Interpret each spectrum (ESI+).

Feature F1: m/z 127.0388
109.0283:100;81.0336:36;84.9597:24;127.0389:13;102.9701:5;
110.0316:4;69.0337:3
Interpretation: Ion formula C6H7O3+; adduct and structure open. tR 0.8 min.
Peak formulas, by exact mass: 81.0336 C5H5O+ (loss of CH2O2); 109.0283 C6H5O2+ (loss of H2O); 127.0389 precursor

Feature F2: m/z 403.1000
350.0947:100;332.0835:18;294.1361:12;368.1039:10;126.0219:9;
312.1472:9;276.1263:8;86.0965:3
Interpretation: Unassigned. tR 0.9 min.

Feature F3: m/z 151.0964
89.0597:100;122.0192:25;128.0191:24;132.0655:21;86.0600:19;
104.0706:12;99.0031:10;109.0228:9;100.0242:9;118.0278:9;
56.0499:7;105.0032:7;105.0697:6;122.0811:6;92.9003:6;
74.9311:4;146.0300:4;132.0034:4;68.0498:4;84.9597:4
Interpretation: Ion C6H15O4+, likely [M+H]+ of C6H14O4; structure open. tR 1.0 min.
Peak formulas, by exact mass: 89.0597 C4H9O2+ (loss of C2H6O2)
Structure candidates for C6H14O4 [M+H]+, most likely first: Triethylene glycol, OCCOCCOCCO: 0.55; none of these: 0.45

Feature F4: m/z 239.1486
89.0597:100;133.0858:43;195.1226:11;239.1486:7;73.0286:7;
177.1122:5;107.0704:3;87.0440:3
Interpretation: Ion formula C10H23O6+; adduct and structure open. Possibly formed in the source. tR 0.8 min.
Peak formulas, by exact mass: 73.0286 C3H5O2+ (loss of C7H18O4); 89.0597 C4H9O2+ (loss of C6H14O4); 133.0858 C6H13O3+ (loss of C4H10O3); 177.1122 C8H17O4+ (loss of C2H6O2); 195.1226 C8H19O5+ (loss of C2H4O); 239.1486 precursor

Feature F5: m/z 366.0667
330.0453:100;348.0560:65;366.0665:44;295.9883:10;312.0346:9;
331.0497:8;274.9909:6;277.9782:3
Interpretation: Level 4: C12H16NO12+. tR 1.0 min.
Peak formulas, by exact mass: 295.9883 C7H6NO12+ (loss of C5H10); 312.0346 C12H10NO9+ (loss of 3 H2O); 330.0453 C12H12NO10+ (loss of 2 H2O); 348.0560 C12H14NO11+ (loss of H2O); 366.0665 precursor

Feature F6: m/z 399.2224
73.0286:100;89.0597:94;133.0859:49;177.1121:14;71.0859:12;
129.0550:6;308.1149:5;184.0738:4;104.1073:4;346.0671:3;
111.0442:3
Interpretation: Ion C17H35O10+, likely [M+H]+ of C17H34O10; structure open. tR 0.9 min.
Peak formulas, by exact mass: 71.0859 C5H11+; 73.0286 C3H5O2+; 89.0597 C4H9O2+; 129.0550 C6H9O3+; 133.0859 C6H13O3+; 177.1121 C8H17O4+
Structure candidates for C17H34O10 [M+H]+, most likely first: O=COCCOCCOCCOCCOCCOCCOCCOCCO (in silico): 0.17; O=C(O)CCOCCOCCOCCOCCOCCOCCOCCO: 0.15; none of these: 0.68

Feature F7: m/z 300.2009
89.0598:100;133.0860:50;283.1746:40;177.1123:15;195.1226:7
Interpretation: [M+NH4]+ of C12H26O7: Hexaethylene glycol, OCCOCCOCCOCCOCCOCCO. Class: Organooxygen compounds. tR 0.9 min.
Peak formulas, by exact mass: 89.0598 C4H9O2+; 133.0860 C6H13O3+ (loss of C6H17NO4); 195.1226 C8H19O5+ (loss of C4H11NO2); 283.1746 C12H27O7+ (loss of NH3)
Structure candidates for C12H26O7 [M+NH4]+, most likely first: Hexaethylene glycol, OCCOCCOCCOCCOCCOCCO: 0.95; none of these: 0.05

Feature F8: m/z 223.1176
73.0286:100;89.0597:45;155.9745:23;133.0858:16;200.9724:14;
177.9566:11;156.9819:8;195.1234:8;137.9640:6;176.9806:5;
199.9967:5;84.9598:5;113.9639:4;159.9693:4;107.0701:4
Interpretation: Ion C9H19O6+, likely [M+H]+ of C9H18O6; structure open. tR 1.3 min.
Peak formulas, by exact mass: 73.0286 C3H5O2+ (loss of C6H14O4); 89.0597 C4H9O2+ (loss of C5H10O4); 107.0701 C4H11O3+ (loss of C5H8O3); 133.0858 C6H13O3+ (loss of C3H6O3); 195.1234 C8H19O5+ (loss of CO)
Structure candidates for C9H18O6 [M+H]+, most likely first: 2-[2-[2-(2-hydroxyethoxy)ethoxy]ethoxy]ethyl formate, O=COCCOCCOCCOCCO: 0.63; none of these: 0.37

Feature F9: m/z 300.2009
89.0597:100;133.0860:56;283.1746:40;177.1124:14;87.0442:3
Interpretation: [M+NH4]+ of C12H26O7: Hexaethylene glycol, OCCOCCOCCOCCOCCOCCO. Class: Organooxygen compounds. tR 1.1 min.
Peak formulas, by exact mass: 89.0597 C4H9O2+; 133.0860 C6H13O3+ (loss of C6H17NO4); 283.1746 C12H27O7+ (loss of NH3)
Structure candidates for C12H26O7 [M+NH4]+, most likely first: Hexaethylene glycol, OCCOCCOCCOCCOCCOCCO: 0.95; none of these: 0.05

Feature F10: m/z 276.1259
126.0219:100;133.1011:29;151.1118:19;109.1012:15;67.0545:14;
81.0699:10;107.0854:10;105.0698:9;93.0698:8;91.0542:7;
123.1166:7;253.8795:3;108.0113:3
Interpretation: Ion formula C12H22NO4S+; adduct and structure open. Class: Fatty Acyls. tR 0.8 min.
Peak formulas, by exact mass: 67.0545 C5H7+; 81.0699 C6H9+ (loss of C6H13NO4S); 91.0542 C7H7+ (loss of C5H15NO4S); 93.0698 C7H9+ (loss of C5H13NO4S); 105.0698 C8H9+ (loss of C4H13NO4S); 107.0854 C8H11+ (loss of C4H11NO4S); 109.1012 C8H13+ (loss of C4H9NO4S); 123.1166 C9H15+ (loss of C3H7NO4S); 126.0219 C2H8NO3S+ (loss of C10H14O); 133.1011 C10H13+ (loss of C2H9NO4S); 151.1118 C10H15O+ (loss of C2H7NO3S)

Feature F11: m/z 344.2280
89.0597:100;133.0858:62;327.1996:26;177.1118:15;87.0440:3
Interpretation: [M+NH4]+ of C14H30O8: heptaethylene glycol, OCCOCCOCCOCCOCCOCCOCCO. Class: Organooxygen compounds. tR 1.0 min.
Peak formulas, by exact mass: 89.0597 C4H9O2+; 133.0858 C6H13O3+; 177.1118 C8H17O4+ (loss of C6H17NO4); 327.1996 C14H31O8+ (loss of NH3)
Structure candidates for C14H30O8 [M+NH4]+, most likely first: heptaethylene glycol, OCCOCCOCCOCCOCCOCCOCCO: 0.96; none of these: 0.04

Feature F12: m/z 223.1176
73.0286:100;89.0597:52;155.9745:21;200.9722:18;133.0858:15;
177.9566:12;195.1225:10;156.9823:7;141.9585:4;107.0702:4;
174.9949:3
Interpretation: Ion C9H19O6+, likely [M+H]+ of C9H18O6; structure open. Class: Carboxylic acids and derivatives. tR 0.8 min.
Peak formulas, by exact mass: 73.0286 C3H5O2+ (loss of C6H14O4); 89.0597 C4H9O2+ (loss of C5H10O4); 133.0858 C6H13O3+ (loss of C3H6O3); 195.1225 C8H19O5+ (loss of CO)
Structure candidates for C9H18O6 [M+H]+, most likely first: 2-[2-[2-(2-hydroxyethoxy)ethoxy]ethoxy]ethyl formate, O=COCCOCCOCCOCCO: 0.63; none of these: 0.37

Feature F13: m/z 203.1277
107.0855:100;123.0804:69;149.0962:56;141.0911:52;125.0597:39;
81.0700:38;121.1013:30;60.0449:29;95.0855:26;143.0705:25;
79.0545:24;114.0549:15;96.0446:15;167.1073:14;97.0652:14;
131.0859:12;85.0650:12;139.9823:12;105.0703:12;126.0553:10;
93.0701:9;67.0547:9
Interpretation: Ion C10H19O4+, likely [M+H]+ of C10H18O4; structure open. tR 0.9 min.
Peak formulas, by exact mass: 67.0547 C5H7+ (loss of C5H12O4); 79.0545 C6H7+ (loss of C4H12O4); 81.0700 C6H9+ (loss of C4H10O4); 85.0650 C5H9O+ (loss of C5H10O3); 93.0701 C7H9+ (loss of C3H10O4); 95.0855 C7H11+ (loss of C3H8O4); 97.0652 C6H9O+ (loss of C4H10O3); 105.0703 C8H9+ (loss of C2H10O4); 107.0855 C8H11+ (loss of C2H8O4); 121.1013 C9H13+ (loss of CH6O4); 123.0804 C8H11O+ (loss of C2H8O3); 125.0597 C7H9O2+ (loss of C3H10O2); 131.0859 C10H11+ (loss of H8O4); 141.0911 C8H13O2+ (loss of C2H6O2); 143.0705 C7H11O3+ (loss of C3H8O); 149.0962 C10H13O+ (loss of 3 H2O); 167.1073 C10H15O2+ (loss of 2 H2O)

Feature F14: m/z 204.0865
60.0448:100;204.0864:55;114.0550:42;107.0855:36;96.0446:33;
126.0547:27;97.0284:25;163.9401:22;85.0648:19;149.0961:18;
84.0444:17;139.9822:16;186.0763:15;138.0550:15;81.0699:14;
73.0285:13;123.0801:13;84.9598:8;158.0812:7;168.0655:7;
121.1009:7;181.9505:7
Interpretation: Ion formula C8H14NO5+; adduct and structure open. tR 0.8 min.
Peak formulas, by exact mass: 60.0448 C2H6NO+ (loss of C6H8O4); 73.0285 C3H5O2+ (loss of C5H9NO3); 81.0699 C6H9+ (loss of C2H5NO5); 84.0444 C4H6NO+ (loss of C4H8O4); 85.0648 C5H9O+ (loss of C3H5NO4); 96.0446 C5H6NO+ (loss of C3H8O4); 97.0284 C5H5O2+ (loss of C3H9NO3); 114.0550 C5H8NO2+ (loss of C3H6O3); 126.0547 C6H8NO2+ (loss of C2H6O3); 138.0550 C7H8NO2+ (loss of CH6O3); 158.0812 C7H12NO3+ (loss of CH2O2); 168.0655 C8H10NO3+ (loss of 2 H2O); 186.0763 C8H12NO4+ (loss of H2O); 204.0864 precursor

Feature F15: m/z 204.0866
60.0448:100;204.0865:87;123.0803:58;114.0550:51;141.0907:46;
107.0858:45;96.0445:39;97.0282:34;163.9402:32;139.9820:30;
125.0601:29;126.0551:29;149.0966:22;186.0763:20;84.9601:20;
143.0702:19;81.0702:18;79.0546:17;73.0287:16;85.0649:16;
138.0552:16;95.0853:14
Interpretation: Ion formula C8H14NO5+; adduct and structure open. tR 1.1 min.
Peak formulas, by exact mass: 60.0448 C2H6NO+ (loss of C6H8O4); 73.0287 C3H5O2+ (loss of C5H9NO3); 79.0546 C6H7+ (loss of C2H7NO5); 81.0702 C6H9+ (loss of C2H5NO5); 85.0649 C5H9O+ (loss of C3H5NO4); 95.0853 C7H11+ (loss of CH3NO5); 96.0445 C5H6NO+ (loss of C3H8O4); 97.0282 C5H5O2+ (loss of C3H9NO3); 114.0550 C5H8NO2+ (loss of C3H6O3); 125.0601 C7H9O2+ (loss of CH5NO3); 126.0551 C6H8NO2+ (loss of C2H6O3); 138.0552 C7H8NO2+ (loss of CH6O3); 143.0702 C7H11O3+ (loss of CH3NO2); 186.0763 C8H12NO4+ (loss of H2O); 204.0865 precursor

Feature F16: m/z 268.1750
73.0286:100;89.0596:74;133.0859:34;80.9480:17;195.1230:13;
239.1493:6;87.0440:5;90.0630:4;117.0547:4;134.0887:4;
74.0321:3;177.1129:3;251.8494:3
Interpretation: Ion C11H26NO6+, likely [M+NH4]+ of C11H22O6; structure open. tR 1.2 min.
Peak formulas, by exact mass: 73.0286 C3H5O2+ (loss of C8H21NO4); 87.0440 C4H7O2+ (loss of C7H19NO4); 89.0596 C4H9O2+ (loss of C7H17NO4); 117.0547 C5H9O3+ (loss of C6H17NO3); 133.0859 C6H13O3+ (loss of C5H13NO3); 195.1230 C8H19O5+ (loss of C3H7NO); 239.1493 C10H23O6+ (loss of CH3N)
Structure candidates for C11H22O6 [M+NH4]+, most likely first: CCOCCOCCOCCOCCOC=O (in silico): 0.10; 3-[2-[2-[2-(2-hydroxyethoxy)ethoxy]ethoxy]ethoxy]propanal, O=CCCOCCOCCOCCOCCO: 0.09; 2-[2-[2-[2-(oxiran-2-ylmethoxy)ethoxy]ethoxy]ethoxy]ethanol, OCCOCCOCCOCCOCC1CO1: 0.04; none of these: 0.77

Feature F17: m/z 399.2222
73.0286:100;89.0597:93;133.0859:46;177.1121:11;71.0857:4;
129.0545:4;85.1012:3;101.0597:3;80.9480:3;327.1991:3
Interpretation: Ion C17H35O10+, likely [M+H]+ of C17H34O10; structure open. tR 1.1 min.
Peak formulas, by exact mass: 71.0857 C5H11+; 73.0286 C3H5O2+; 89.0597 C4H9O2+; 133.0859 C6H13O3+; 177.1121 C8H17O4+
Structure candidates for C17H34O10 [M+H]+, most likely first: O=COCCOCCOCCOCCOCCOCCOCCOCCO (in silico): 0.17; O=C(O)CCOCCOCCOCCOCCOCCOCCOCCO: 0.15; none of these: 0.68

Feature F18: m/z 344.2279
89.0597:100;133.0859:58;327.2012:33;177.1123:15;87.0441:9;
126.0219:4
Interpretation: [M+NH4]+ of C14H30O8: heptaethylene glycol, OCCOCCOCCOCCOCCOCCOCCO. Class: Organooxygen compounds. tR 1.2 min.
Peak formulas, by exact mass: 87.0441 C4H7O2+; 89.0597 C4H9O2+; 133.0859 C6H13O3+; 177.1123 C8H17O4+ (loss of C6H17NO4); 327.2012 C14H31O8+ (loss of NH3)
Structure candidates for C14H30O8 [M+NH4]+, most likely first: heptaethylene glycol, OCCOCCOCCOCCOCCOCCOCCO: 0.95; none of these: 0.05

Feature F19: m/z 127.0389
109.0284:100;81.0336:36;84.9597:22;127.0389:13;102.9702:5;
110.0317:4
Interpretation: Ion formula C6H7O3+; adduct and structure open. tR 1.0 min.
Peak formulas, by exact mass: 81.0336 C5H5O+ (loss of CH2O2); 109.0284 C6H5O2+ (loss of H2O); 127.0389 precursor

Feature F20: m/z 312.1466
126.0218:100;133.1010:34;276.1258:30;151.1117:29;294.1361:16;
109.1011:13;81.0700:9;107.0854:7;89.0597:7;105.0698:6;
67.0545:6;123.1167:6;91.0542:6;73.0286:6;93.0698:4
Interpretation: Ion C12H26NO6S+, likely [M+H]+ of C12H25NO6S; structure open. Class: Fatty Acyls. tR 1.1 min.
Peak formulas, by exact mass: 67.0545 C5H7+; 73.0286 C3H5O2+; 81.0700 C6H9+; 89.0597 C4H9O2+; 91.0542 C7H7+; 93.0698 C7H9+; 105.0698 C8H9+; 107.0854 C8H11+; 109.1011 C8H13+; 123.1167 C9H15+ (loss of C3H11NO6S); 126.0218 C2H8NO3S+ (loss of C10H18O3); 133.1010 C10H13+ (loss of C2H13NO6S); 151.1117 C10H15O+ (loss of C2H11NO5S); 276.1258 C12H22NO4S+ (loss of 2 H2O); 294.1361 C12H24NO5S+ (loss of H2O)

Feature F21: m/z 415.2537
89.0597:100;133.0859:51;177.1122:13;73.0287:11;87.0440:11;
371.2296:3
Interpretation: C18H38O10, [M+H]+: Nonaethylene glycol or an isomer (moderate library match). OCCOCCOCCOCCOCCOCCOCCOCCOCCO. Belongs to Organooxygen compounds. tR 1.1 min.
Peak formulas, by exact mass: 87.0440 C4H7O2+; 89.0597 C4H9O2+; 133.0859 C6H13O3+; 177.1122 C8H17O4+

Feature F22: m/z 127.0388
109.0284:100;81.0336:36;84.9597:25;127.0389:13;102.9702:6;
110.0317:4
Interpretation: Ion formula C6H7O3+; adduct and structure open. tR 1.1 min.
Peak formulas, by exact mass: 81.0336 C5H5O+ (loss of CH2O2); 109.0284 C6H5O2+ (loss of H2O); 127.0389 precursor

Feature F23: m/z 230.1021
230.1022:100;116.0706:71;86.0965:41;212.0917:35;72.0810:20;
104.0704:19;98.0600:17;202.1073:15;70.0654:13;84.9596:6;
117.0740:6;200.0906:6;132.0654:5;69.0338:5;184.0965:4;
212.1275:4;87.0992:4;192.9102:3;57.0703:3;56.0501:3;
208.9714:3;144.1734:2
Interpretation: Ion formula C10H16NO5+; adduct and structure open. tR 1.2 min.
Peak formulas, by exact mass: 69.0338 C4H5O+ (loss of C6H11NO4); 70.0654 C4H8N+ (loss of C6H8O5); 72.0810 C4H10N+ (loss of C6H6O5); 86.0965 C5H12N+ (loss of C5H4O5); 98.0600 C5H8NO+ (loss of C5H8O4); 104.0704 C4H10NO2+ (loss of C6H6O3); 116.0706 C5H10NO2+ (loss of C5H6O3); 132.0654 C5H10NO3+ (loss of C5H6O2); 184.0965 C9H14NO3+ (loss of CH2O2); 202.1073 C9H16NO4+ (loss of CO); 212.0917 C10H14NO4+ (loss of H2O); 230.1022 precursor

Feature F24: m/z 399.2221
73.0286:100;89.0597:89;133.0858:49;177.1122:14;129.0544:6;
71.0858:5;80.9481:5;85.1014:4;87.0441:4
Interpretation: Ion C17H35O10+, likely [M+H]+ of C17H34O10; structure open. tR 1.3 min.
Peak formulas, by exact mass: 71.0858 C5H11+; 73.0286 C3H5O2+; 89.0597 C4H9O2+; 129.0544 C6H9O3+; 133.0858 C6H13O3+; 177.1122 C8H17O4+
Structure candidates for C17H34O10 [M+H]+, most likely first: O=COCCOCCOCCOCCOCCOCCOCCOCCO (in silico): 0.17; O=C(O)CCOCCOCCOCCOCCOCCOCCOCCO: 0.15; none of these: 0.68

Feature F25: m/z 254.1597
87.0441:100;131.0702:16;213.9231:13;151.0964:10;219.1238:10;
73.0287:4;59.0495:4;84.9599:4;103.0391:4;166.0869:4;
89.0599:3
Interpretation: Ion C10H24NO6+, likely [M+NH4]+ of C10H20O6; structure open. tR 0.8 min.
Peak formulas, by exact mass: 59.0495 C3H7O+ (loss of C7H17NO5); 73.0287 C3H5O2+ (loss of C7H19NO4); 87.0441 C4H7O2+ (loss of C6H17NO4); 131.0702 C6H11O3+ (loss of C4H13NO3); 151.0964 C6H15O4+ (loss of C4H9NO2)
Structure candidates for C10H20O6 [M+NH4]+, most likely first: O=CCOCCOCCOCCOCCO: 0.07; 2-[2-[2-(2-hydroxyethoxy)ethoxy]ethoxy]ethyl acetate, CC(=O)OCCOCCOCCOCCO (in silico): 0.03; none of these: 0.90

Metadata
Source given for the study: environmental samples
Instrument: Q Exactive
Preparation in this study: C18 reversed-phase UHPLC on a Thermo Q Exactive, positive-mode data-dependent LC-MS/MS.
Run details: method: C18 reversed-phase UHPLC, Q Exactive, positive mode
Dataset: EMP 500 Metabolomics
MassIVE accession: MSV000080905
